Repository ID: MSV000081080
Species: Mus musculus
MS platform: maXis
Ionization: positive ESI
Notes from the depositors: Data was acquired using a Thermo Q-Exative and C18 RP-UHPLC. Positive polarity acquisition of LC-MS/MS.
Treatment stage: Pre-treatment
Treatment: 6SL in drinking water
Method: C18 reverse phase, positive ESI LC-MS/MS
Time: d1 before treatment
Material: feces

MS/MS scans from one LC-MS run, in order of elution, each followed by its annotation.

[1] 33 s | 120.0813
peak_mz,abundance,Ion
77.044,9.6,
79.050,7.8,
80.023,4.3,
91.055,69.3,C7H7+ loss of CH3N
92.061,15.8,
95.047,5.6,
100.950,5.1,
102.045,33.8,
103.055,100.0,C8H7+ loss of NH3
104.056,9.3,
117.059,9.4,
118.065,22.9,
120.083,7.5,
ID: The ion is C8H10N+. (p = 1.00)

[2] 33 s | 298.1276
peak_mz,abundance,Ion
87.032,11.8,
91.054,12.5,C7H7+
103.055,25.5,C8H7+
105.070,15.0,C8H9+
107.049,11.9,C7H7O+
112.038,6.0,C5H6NO2+
117.060,6.3,
118.064,6.8,
120.080,50.4,C8H10N+
121.083,7.0,
129.068,5.9,
130.065,27.3,C9H8N+
131.057,33.6,
132.080,46.2,C9H10N+
133.083,7.9,
134.096,9.5,C9H12N+
144.080,42.9,C10H10N+
145.082,4.8,
153.072,4.7,
155.075,4.9,
156.080,24.9,C11H10N+
158.094,4.3,
162.091,18.2,C10H12NO+
163.093,5.3,
168.080,4.9,C12H10N+
170.096,10.6,C12H12N+
172.074,5.7,
174.090,9.2,C11H12NO+
190.087,4.8,C11H12NO2+
198.090,21.4,
216.100,27.8,C13H14NO2+ loss of CH6O4
234.111,100.0,C13H16NO3+ loss of CH2O2 + H2O
235.115,22.4,
244.096,4.4,C14H14NO3+ loss of 3 H2O
262.106,33.4,C14H16NO4+ loss of 2 H2O
280.115,15.6,
ID: C14H20NO6+; most likely C14H19NO6 as [M+H]+. No structure assigned. Likely class: Carboxylic acids and derivatives. (p = 0.99).
Structure candidates for C14H19NO6 [M+H]+, most likely first: 28% O=C(O)C(Cc1ccccc1)NCC1(O)OCC(O)C1O | 5% O=CC(NC(Cc1ccccc1)C(=O)O)C(O)C(O)CO (in silico) | 3% O=C(O)C(Cc1ccccc1)N=CC(O)C(O)C(O)CO (in silico) | 64% other

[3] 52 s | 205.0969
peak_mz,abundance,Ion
91.055,15.2,C7H7+
115.054,26.1,C9H7+ loss of C2H6N2O2
117.059,18.3,
118.065,100.0,C8H8N+ from *c1c[nH]c2ccccc12
119.068,7.1,
130.065,25.1,C9H8N+ indolylmethyl (quinolinium)
132.081,19.9,C9H10N+ from *Cc1c[nH]c2ccccc12
142.065,20.3,C10H8N+ loss of CH5NO2
143.072,53.3,
144.081,31.4,C10H10N+ loss of CH3NO2
145.085,5.2,
146.059,57.9,C9H8NO+ loss of C2H5NO
147.064,7.8,
159.091,12.4,C10H11N2+ tryptophan immonium
170.060,15.6,C11H8NO+ loss of H2O + NH3
188.070,8.0,C11H10NO2+ loss of NH3
ID: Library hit: Tryptophan; C11H12N2O2; [M+H]+; C(N)(Cc1c[nH]c2ccccc12)C(=O)O. (Organoheterocyclic compounds / Indoles and derivatives)

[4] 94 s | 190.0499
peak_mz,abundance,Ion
89.039,10.3,C7H5+
91.053,6.6,C7H7+ loss of C3HNO3
92.051,19.9,
104.048,6.5,
106.065,19.5,C7H8N+ loss of C3O3
107.049,10.1,C7H7O+ loss of C3HNO2
116.049,100.0,C8H6N+ loss of C2H2O3
117.032,5.2,
117.055,6.2,
120.045,4.1,
129.028,4.5,
133.052,5.2,
134.060,25.3,C8H8NO+ loss of C2O2
134.942,7.8,
140.045,4.5,
144.044,55.8,C9H6NO+ loss of CH2O2
145.049,6.7,
148.039,13.6,
161.051,4.9,
162.054,68.6,C9H8NO2+ loss of CO
163.057,9.9,
ID: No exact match. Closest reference: 3-Cyano-7-hydroxycoumarin, N#Cc1cc2ccc(O)cc2oc1=O ([M+H]+ 188.0342), shifted by +2.0157 (+H2). (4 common, 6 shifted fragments) Ion C10H8NO3+, neutral C10H7NO3. The link is tentative.

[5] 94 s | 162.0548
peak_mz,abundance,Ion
89.039,35.1,C7H5+ loss of C2H3NO2
90.046,4.1,
92.052,7.3,
107.050,13.1,C7H7O+ loss of C2HNO
115.041,6.0,
116.024,6.7,
116.049,100.0,C8H6N+ loss of CH2O2
117.032,7.1,
117.057,15.7,
119.018,21.6,
119.038,5.0,
120.046,4.9,
126.034,5.3,
127.040,6.1,
128.025,4.7,
128.049,8.6,
133.052,6.9,
134.060,19.9,C8H8NO+ loss of CO
143.036,10.5,
144.045,42.7,C9H6NO+ loss of H2O
145.052,9.0,
146.060,11.8,
148.006,8.0,
148.039,12.9,C8H6NO2+ loss of CH2
149.046,6.2,
160.037,10.7,
162.054,22.2,C9H8NO2+ (precursor)
ID: The ion is C9H8NO2+. Likely class: Quinolines and derivatives. (p = 1.00)

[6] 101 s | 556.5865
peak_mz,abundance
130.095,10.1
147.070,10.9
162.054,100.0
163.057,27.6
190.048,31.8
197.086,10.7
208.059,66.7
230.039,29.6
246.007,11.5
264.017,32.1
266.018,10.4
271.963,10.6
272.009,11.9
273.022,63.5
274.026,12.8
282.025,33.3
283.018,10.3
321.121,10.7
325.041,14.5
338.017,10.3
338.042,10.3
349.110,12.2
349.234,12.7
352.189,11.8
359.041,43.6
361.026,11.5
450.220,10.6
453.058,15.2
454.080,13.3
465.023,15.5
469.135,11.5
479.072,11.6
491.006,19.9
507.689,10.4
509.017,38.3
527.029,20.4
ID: Unassigned.

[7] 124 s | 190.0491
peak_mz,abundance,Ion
82.053,7.8,
83.059,7.5,
84.965,9.8,
91.061,13.4,
97.996,9.9,
100.075,9.5,
104.051,13.2,
107.050,8.5,C7H7O+ loss of C3HNO2
109.075,9.2,
110.074,9.2,
116.046,14.3,
116.932,11.1,
117.053,7.1,
118.064,23.6,C8H8N+ loss of C2O3
119.048,7.5,C8H7O+ loss of C2HNO2
121.016,8.8,
125.098,8.1,
125.982,7.1,
128.047,10.2,
129.048,7.8,
131.012,7.8,
132.976,7.5,
133.050,8.7,
144.043,13.5,C9H6NO+ loss of CH2O2
145.051,10.1,
146.060,100.0,C9H8NO+ loss of CO2
146.898,8.8,
147.070,9.1,
148.033,7.1,
151.035,8.2,
157.045,8.5,
163.965,9.5,
168.923,8.4,
170.960,7.5,
172.972,9.9,
180.889,8.2,
ID: C10H8NO3+; most likely C10H7NO3 as [M+H]+. No structure assigned. (p = 0.90)

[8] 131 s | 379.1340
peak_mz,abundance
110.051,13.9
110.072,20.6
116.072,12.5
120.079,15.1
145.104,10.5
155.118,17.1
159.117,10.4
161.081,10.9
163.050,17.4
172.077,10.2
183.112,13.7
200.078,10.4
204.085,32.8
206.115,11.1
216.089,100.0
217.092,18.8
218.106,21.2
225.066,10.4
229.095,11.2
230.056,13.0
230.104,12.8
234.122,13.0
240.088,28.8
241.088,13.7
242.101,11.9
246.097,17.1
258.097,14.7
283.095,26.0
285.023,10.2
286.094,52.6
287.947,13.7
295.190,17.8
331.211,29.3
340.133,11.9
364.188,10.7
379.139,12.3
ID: Not annotated.

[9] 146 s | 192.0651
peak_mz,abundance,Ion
91.055,5.2,C7H7+
118.065,13.0,C8H8N+ loss of C2H2O3
128.049,100.0,C9H6N+ loss of CH2O2 + H2O
129.052,6.4,
132.044,16.4,C8H6NO+ loss of C2H4O2
146.060,98.6,C9H8NO+ loss of CH2O2
147.062,8.9,
ID: [M+H]+, C10H9NO3, O=C(O)CC1C(O)=Nc2ccccc21, (2-oxo-2,3-dihydro-1H-indol-3-yl)acetic acid [level 2] The isomer 2-oxo-1,2,3,4-tetrahydroquinoline-4-carboxylic acid (O=C1CC(C(=O)O)c2ccccc2N1) fits about as well. (Indoles and derivatives)

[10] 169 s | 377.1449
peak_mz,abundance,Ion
164.106,4.4,C10H14NO+
172.085,21.6,C10H10N3+
198.065,7.3,C11H8N3O+
200.081,7.9,C11H10N3O+
200.127,5.3,
216.077,12.1,C11H10N3O2+
243.087,100.0,
244.091,11.7,
359.130,5.6,
377.144,18.9,C17H21N4O6+ (precursor)
ID: C17H20N4O6, seen as [M+H]+; assigned to Riboflavin, Cc1cc2nc3c(=O)[nH]c(=O)nc-3n(CC(O)C(O)C(O)CO)c2cc1C. Likely class: Pteridines and derivatives. (p = 0.92).
Structure candidates for C17H20N4O6 [M+H]+, most likely first: 92% Riboflavin, Cc1cc2nc3c(=O)[nH]c(=O)nc-3n(CC(O)C(O)C(O)CO)c2cc1C | 8% other

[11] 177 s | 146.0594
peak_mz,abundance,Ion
77.038,9.1,C6H5+ loss of C3H3NO
79.015,7.7,
91.053,13.1,C7H7+ loss of C2HNO
93.036,27.0,
94.039,11.6,
95.012,10.4,
101.038,6.7,C8H5+ loss of CH3NO
102.034,7.7,C7H4N+ loss of C2H4O
103.054,17.8,C8H7+ loss of HNCO
105.005,5.7,
105.033,10.9,C7H5O+ loss of C2H3N
107.050,20.0,C7H7O+ loss of C2HN
110.977,15.8,
112.984,6.2,
115.972,5.5,
116.032,24.7,
118.041,8.2,
120.056,8.4,
121.020,8.9,
121.064,8.6,
122.048,5.2,
128.048,100.0,C9H6N+ loss of H2O
129.050,8.6,
129.947,8.9,
132.993,6.2,
133.054,10.1,
133.945,7.6,
137.064,8.1,
142.985,7.7,
146.061,24.2,C9H8NO+ (precursor)
ID: The ion is C9H8NO+. (p = 0.98)

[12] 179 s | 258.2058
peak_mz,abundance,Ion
95.085,11.7,C7H11+
123.116,4.5,C9H15+
222.184,47.7,C14H24NO+ loss of 2 H2O
223.188,6.4,
240.195,100.0,C14H26NO2+ loss of H2O
241.199,16.4,
258.205,31.6,C14H28NO3+ (precursor)
ID: C14H28NO3+; most likely C14H27NO3 as [M+H]+. No structure assigned. (p = 0.91).
Structure candidates for C14H27NO3 [M+H]+, most likely first: 12% CC1NC(CCCCCCCC(=O)O)CCC1O | 88% other

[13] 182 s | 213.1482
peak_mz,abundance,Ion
77.040,4.3,
79.055,6.1,C6H7+
81.069,4.9,C6H9+
82.076,5.2,
84.084,5.2,
91.055,20.9,C7H7+
93.070,25.1,C7H9+
95.051,9.1,
95.084,4.4,
97.065,7.1,C6H9O+
97.080,5.4,
105.069,19.7,C8H9+
106.072,4.1,
107.086,37.1,C8H11+
108.088,6.6,
109.064,8.8,C7H9O+
109.100,5.8,C8H13+
119.088,5.8,
121.063,4.1,
131.085,6.8,C10H11+ loss of C2H10O3
133.100,30.0,C10H13+ loss of C2H8O3
135.116,100.0,C10H15+ loss of C2H6O3
136.120,10.4,
147.115,7.2,
149.131,6.4,C11H17+ loss of CH2O2 + H2O
153.124,4.3,
159.115,8.8,
163.027,4.6,
200.945,4.2,
ID: The ion is C12H21O3+. (p = 1.00).
Structure candidates for C12H20O3 [M+H]+, most likely first: 18% Dihydrojasmonic Acid, CCCCCC1C(=O)CCC1CC(=O)O | 82% other

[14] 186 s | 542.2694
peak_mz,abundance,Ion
86.097,18.2,C5H12N+
136.040,10.7,C7H6NO2+
138.055,16.9,C7H8NO2+
152.070,14.6,C8H10NO2+
156.066,16.8,C7H10NO3+
166.087,13.4,C9H12NO2+
169.132,13.3,C9H17N2O+
184.060,16.4,C8H10NO4+
187.144,37.9,C9H19N2O2+
197.130,10.7,
200.091,32.8,C9H14NO4+
211.144,20.6,C11H19N2O2+
215.139,16.2,C10H19N2O3+
218.101,41.5,C9H16NO5+
221.127,25.3,C12H17N2O2+
236.114,13.8,C9H18NO6+
249.121,12.0,
251.139,14.4,C13H19N2O3+
265.153,100.0,C14H21N2O3+
266.158,14.1,
269.147,31.5,
277.154,13.6,C15H21N2O3+
279.132,23.2,C14H19N2O4+
279.170,39.2,C15H23N2O3+
280.175,15.1,
293.150,24.5,C15H21N2O4+
295.165,49.3,C15H23N2O4+
297.146,22.4,
313.176,37.5,C15H25N2O5+
323.157,12.2,
331.185,17.0,C15H27N2O6+
341.169,20.9,C16H25N2O6+
357.178,12.3,
359.180,13.0,C16H27N2O7+
458.225,27.9,
488.236,13.2,
ID: C25H40N3O10+; most likely C25H39N3O10 as [M+H]+. No structure assigned. Likely class: Carboxylic acids and derivatives. (p = 0.93).
Structure candidates for C25H39N3O10 [M+H]+, most likely first: 18% CC(C)CC(NC(=O)C(NCC(=O)C(O)C(O)C(O)CO)C(C)O)C(=O)NC(Cc1ccccc1)C(=O)O (in silico) | 3% CCC(C)C(NC(=O)C(NCC(=O)C(O)C(O)C(O)CO)C(C)O)C(=O)NC(Cc1ccccc1)C(=O)O (in silico) | 79% other

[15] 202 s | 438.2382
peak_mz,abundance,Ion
119.048,8.9,C8H7O+
146.035,5.7,
147.044,100.0,C9H7O2+
148.047,12.5,
203.119,7.4,C12H15N2O+
204.102,69.7,C12H14NO2+
205.105,8.9,
218.115,5.2,
221.128,10.2,C12H17N2O2+
225.091,10.9,
267.103,7.5,
274.191,5.0,C16H24N3O+
275.174,20.0,C16H23N2O2+
276.175,4.1,
291.064,6.5,
292.200,29.9,C16H26N3O2+
293.207,4.9,
348.122,8.8,
419.193,5.0,
436.220,7.9,
438.232,7.6,
ID: Formula C25H31N3O4, ion [M+H]+. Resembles Dicoumaroyl Spermidine (O=C(C=Cc1ccc(O)cc1)NCCCCNCCCNC(=O)C=Cc1ccc(O)cc1) but not peak for peak; possibly an isomer. (Benzene and substituted derivatives)

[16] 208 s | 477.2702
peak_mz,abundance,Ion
116.070,32.3,C5H10NO2+
120.080,36.0,C8H10N+
121.083,5.4,
142.123,4.7,C8H16NO+
143.117,4.4,C7H15N2O+
187.144,100.0,C9H19N2O2+
188.147,9.5,
215.138,19.0,C10H19N2O3+
216.142,4.9,
263.138,28.6,C14H19N2O3+
264.140,4.5,
ID: C24H37N4O6+; most likely C24H36N4O6 as [M+H]+. No structure assigned. Likely class: Polypeptides. (p = 0.99).
Structure candidates for C24H36N4O6 [M+H]+, most likely first: 13% CCC(C)C(NC(=O)C(N)C(C)O)C(=O)NC(Cc1ccccc1)C(=O)N1CCCC1C(=O)O (in silico) | 8% CC(C)CC(NC(=O)C(N)C(C)O)C(=O)NC(Cc1ccccc1)C(=O)N1CCCC1C(=O)O (in silico) | 79% other

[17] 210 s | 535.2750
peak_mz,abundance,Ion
86.061,21.5,C4H8NO+
86.097,9.6,C5H12N+
112.074,15.1,
112.106,6.7,
116.070,68.0,C5H10NO2+
120.080,63.3,C8H10N+
121.086,8.7,
129.105,13.2,
130.062,10.6,
130.087,39.7,C6H12NO2+
132.066,85.4,C5H10NO3+
133.070,15.1,
137.059,7.1,C8H9O2+
159.077,9.9,C6H11N2O3+
165.066,6.6,C8H9N2O2+
173.127,9.3,C8H17N2O2+
201.122,7.2,C9H17N2O3+
215.142,8.4,C15H19O+
225.158,67.7,C12H21N2O2+
226.162,14.4,
227.141,8.2,C11H19N2O3+
233.165,7.5,C14H21N2O+
243.169,22.8,C12H23N2O3+
244.178,7.3,
245.150,100.0,C11H21N2O4+
246.151,34.9,
253.152,19.0,
263.137,92.5,
264.140,27.0,
265.141,7.9,
273.142,32.0,C7H21N4O7+
274.151,7.3,
279.134,7.0,C14H19N2O4+
374.148,7.2,
516.288,6.5,
533.261,10.2,
ID: C26H39N4O8+; most likely C26H38N4O8 as [M+H]+. No structure assigned. Likely class: Polypeptides. (p = 0.91)

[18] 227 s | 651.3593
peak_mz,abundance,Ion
116.071,15.2,C5H10NO2+
212.127,28.6,C11H18NO3+
228.100,8.6,
229.154,24.6,C11H21N2O3+
230.138,16.6,C11H20NO4+
233.164,16.0,C14H21N2O+
261.159,15.8,C15H21N2O2+
264.122,62.5,C14H18NO4+
265.125,11.0,
282.132,37.7,
311.174,53.0,C19H23N2O2+
312.177,14.6,
323.174,10.0,C20H23N2O2+
339.169,42.7,C20H23N2O3+
340.174,11.3,
341.185,70.6,C20H25N2O3+
342.189,14.8,
351.169,11.7,
359.195,100.0,
360.198,26.2,
369.179,45.3,
370.181,10.6,
377.205,32.7,
378.210,10.5,
387.190,60.1,
388.192,12.5,
395.216,9.5,
405.200,22.4,
452.253,28.7,
453.255,8.0,
482.263,27.1,
483.265,9.8,
500.274,24.8,C27H38N3O6+
518.285,9.4,C27H40N3O7+
567.317,8.6,
597.326,12.8,C32H45N4O7+ loss of 3 H2O
ID: C32H51N4O10+; most likely C32H50N4O10 as [M+H]+. No structure assigned. Likely class: Carboxylic acids and derivatives. (p = 0.94).
Structure candidates for C32H50N4O10 [M+H]+, most likely first: 18% CC(C)CC(NC(=O)C(Cc1ccccc1)NCC(=O)C(O)C(O)C(O)CO)C(=O)NC(CC(C)C)C(=O)N1CCCC1C(=O)O (in silico) | 82% other
